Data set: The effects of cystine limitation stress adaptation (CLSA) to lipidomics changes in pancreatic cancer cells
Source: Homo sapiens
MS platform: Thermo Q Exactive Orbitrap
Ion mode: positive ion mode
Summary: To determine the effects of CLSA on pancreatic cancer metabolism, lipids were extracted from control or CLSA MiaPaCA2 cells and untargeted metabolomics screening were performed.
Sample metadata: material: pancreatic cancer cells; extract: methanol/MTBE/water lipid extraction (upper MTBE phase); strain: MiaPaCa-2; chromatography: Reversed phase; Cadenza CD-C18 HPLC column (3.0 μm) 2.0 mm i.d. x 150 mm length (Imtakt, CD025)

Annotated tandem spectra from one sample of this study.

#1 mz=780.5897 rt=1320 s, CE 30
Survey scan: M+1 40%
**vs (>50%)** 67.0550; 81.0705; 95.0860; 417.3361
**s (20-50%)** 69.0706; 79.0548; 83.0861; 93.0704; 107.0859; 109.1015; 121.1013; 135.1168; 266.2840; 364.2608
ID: The ion is C45H83NO7P+. Likely class: Glycerophospholipids.

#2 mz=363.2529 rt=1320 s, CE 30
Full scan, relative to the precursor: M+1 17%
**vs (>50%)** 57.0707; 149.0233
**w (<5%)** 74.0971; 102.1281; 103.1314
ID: The ion is C22H35O4+. Likely class: Benzene and substituted derivatives.

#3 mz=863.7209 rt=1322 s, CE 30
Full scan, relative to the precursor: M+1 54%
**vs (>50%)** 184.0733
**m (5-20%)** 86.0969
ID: The ion is C48H100N2O8P+. Likely class: Glycerophospholipids.

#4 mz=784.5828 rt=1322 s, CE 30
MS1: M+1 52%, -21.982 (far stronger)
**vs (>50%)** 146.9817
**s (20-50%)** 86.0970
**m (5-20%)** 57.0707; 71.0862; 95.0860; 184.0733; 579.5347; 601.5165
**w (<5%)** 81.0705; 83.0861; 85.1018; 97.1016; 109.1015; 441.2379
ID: PC 34:0, C42H84NO8P, [M+Na]+ (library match). Class: phosphatidylcholine.

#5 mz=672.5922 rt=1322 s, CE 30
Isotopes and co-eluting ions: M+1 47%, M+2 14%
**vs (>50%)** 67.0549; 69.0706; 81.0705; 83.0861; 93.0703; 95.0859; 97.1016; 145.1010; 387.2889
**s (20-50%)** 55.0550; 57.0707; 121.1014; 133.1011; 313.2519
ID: Fragment formulas: 97.1016 C7H13+, 83.0861 C6H11+, 81.0705 C6H9+, 69.0706 C5H9+. The ion is C43H78NO4+. Likely class: Glycerolipids.
